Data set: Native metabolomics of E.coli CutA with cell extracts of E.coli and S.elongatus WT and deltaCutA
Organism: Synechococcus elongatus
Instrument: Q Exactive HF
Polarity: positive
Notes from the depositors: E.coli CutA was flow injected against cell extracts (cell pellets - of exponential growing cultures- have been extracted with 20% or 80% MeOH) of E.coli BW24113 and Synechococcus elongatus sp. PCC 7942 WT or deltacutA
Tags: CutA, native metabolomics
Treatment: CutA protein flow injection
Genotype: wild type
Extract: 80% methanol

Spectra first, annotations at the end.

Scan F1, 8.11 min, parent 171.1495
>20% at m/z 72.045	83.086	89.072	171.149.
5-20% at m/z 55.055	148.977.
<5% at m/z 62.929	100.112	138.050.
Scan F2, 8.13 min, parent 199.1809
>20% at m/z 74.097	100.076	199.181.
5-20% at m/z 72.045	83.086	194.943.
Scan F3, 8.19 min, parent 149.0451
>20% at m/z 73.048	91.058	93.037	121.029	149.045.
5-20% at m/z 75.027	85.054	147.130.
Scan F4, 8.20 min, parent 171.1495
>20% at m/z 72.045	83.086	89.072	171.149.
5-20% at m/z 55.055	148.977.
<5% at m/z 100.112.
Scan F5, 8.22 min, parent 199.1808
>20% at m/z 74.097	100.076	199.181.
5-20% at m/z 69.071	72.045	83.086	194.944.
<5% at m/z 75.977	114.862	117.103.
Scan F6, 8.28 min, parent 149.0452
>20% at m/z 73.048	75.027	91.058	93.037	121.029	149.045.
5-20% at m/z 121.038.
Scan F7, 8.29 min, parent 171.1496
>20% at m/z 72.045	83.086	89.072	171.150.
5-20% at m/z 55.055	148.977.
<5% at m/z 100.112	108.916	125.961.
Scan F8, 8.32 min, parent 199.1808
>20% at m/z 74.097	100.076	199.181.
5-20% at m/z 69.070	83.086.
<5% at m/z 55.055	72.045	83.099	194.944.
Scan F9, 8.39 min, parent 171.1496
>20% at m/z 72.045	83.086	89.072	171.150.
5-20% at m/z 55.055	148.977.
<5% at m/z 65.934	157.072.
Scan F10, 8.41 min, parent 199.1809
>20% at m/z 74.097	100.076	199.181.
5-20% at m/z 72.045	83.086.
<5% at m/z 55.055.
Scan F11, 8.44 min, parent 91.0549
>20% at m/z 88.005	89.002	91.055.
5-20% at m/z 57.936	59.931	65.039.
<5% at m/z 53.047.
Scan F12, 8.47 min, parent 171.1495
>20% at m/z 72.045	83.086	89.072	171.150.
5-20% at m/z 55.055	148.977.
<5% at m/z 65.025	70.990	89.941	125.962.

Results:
F1 (171.1495): C9H19N2O+; most likely C9H18N2O as [M+H]+. No structure assigned.
Ranked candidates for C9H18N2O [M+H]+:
  3-Cyclohexyl-1,1-dimethylurea, CN(C)C(=O)NC1CCCCC1 (28%)
  not listed (72%)
Peak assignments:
  55.055 C4H7+
  72.045 C3H6NO+
  83.086 C6H11+
  89.072 C3H9N2O+
  171.149 precursor
F2 (199.1809): C11H23N2O+; most likely C11H22N2O as [M+H]+. No structure assigned. Class: Organic carbonic acids and derivatives.
Ranked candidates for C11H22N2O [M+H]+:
  3-cyclohexyl-1,1-diethylurea, CCN(CC)C(=O)NC1CCCCC1 (20%)
  not listed (80%)
Peak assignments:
  72.045 C3H6NO+
  74.097 C4H12N+
  83.086 C6H11+
  100.076 C5H10NO+
  199.181 precursor
F3 (149.0451): Unassigned.
F4 (171.1495): C9H19N2O+; most likely C9H18N2O as [M+H]+. No structure assigned. Confidence 0.91.
Ranked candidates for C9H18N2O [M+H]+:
  3-Cyclohexyl-1,1-dimethylurea, CN(C)C(=O)NC1CCCCC1 (28%)
  not listed (72%)
Peak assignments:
  55.055 C4H7+
  72.045 C3H6NO+
  83.086 C6H11+
  89.072 C3H9N2O+
  171.149 precursor
F5 (199.1808): C11H23N2O+; most likely C11H22N2O as [M+H]+. No structure assigned. Class: Organic carbonic acids and derivatives. Confidence 0.94.
Ranked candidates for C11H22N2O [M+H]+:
  3-cyclohexyl-1,1-diethylurea, CCN(CC)C(=O)NC1CCCCC1 (20%)
  not listed (80%)
Peak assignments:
  69.071 C5H9+
  72.045 C3H6NO+
  74.097 C4H12N+
  83.086 C6H11+
  100.076 C5H10NO+
  117.103 C5H13N2O+
  199.181 precursor
F6 (149.0452): Not annotated.
F7 (171.1496): C9H19N2O+; most likely C9H18N2O as [M+H]+. No structure assigned.
Ranked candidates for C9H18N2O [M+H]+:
  3-Cyclohexyl-1,1-dimethylurea, CN(C)C(=O)NC1CCCCC1 (28%)
  not listed (72%)
Peak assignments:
  55.055 C4H7+
  72.045 C3H6NO+
  83.086 C6H11+
  89.072 C3H9N2O+
  171.150 precursor
F8 (199.1808): C11H23N2O+; most likely C11H22N2O as [M+H]+. No structure assigned. Class: Organic carbonic acids and derivatives.
Ranked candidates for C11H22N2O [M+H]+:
  3-cyclohexyl-1,1-diethylurea, CCN(CC)C(=O)NC1CCCCC1 (20%)
  not listed (80%)
Peak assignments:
  69.070 C5H9+
  74.097 C4H12N+
  83.086 C6H11+
  100.076 C5H10NO+
  199.181 precursor
F9 (171.1496): C9H19N2O+; most likely C9H18N2O as [M+H]+. No structure assigned.
Ranked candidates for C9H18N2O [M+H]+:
  3-Cyclohexyl-1,1-dimethylurea, CN(C)C(=O)NC1CCCCC1 (28%)
  not listed (72%)
Peak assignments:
  55.055 C4H7+
  72.045 C3H6NO+
  83.086 C6H11+
  89.072 C3H9N2O+
  171.150 precursor
F10 (199.1809): C11H23N2O+; most likely C11H22N2O as [M+H]+. No structure assigned. Class: Organic carbonic acids and derivatives. Confidence 0.96.
Ranked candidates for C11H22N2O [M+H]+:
  3-cyclohexyl-1,1-diethylurea, CCN(CC)C(=O)NC1CCCCC1 (20%)
  not listed (80%)
Peak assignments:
  72.045 C3H6NO+
  74.097 C4H12N+
  83.086 C6H11+
  100.076 C5H10NO+
  199.181 precursor
F11 (91.0549): No confident match or formula.
F12 (171.1495): C9H19N2O+; most likely C9H18N2O as [M+H]+. No structure assigned. Confidence 0.90.
Ranked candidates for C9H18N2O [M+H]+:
  3-Cyclohexyl-1,1-dimethylurea, CN(C)C(=O)NC1CCCCC1 (28%)
  not listed (72%)
Peak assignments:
  55.055 C4H7+
  72.045 C3H6NO+
  83.086 C6H11+
  89.072 C3H9N2O+
  171.150 precursor
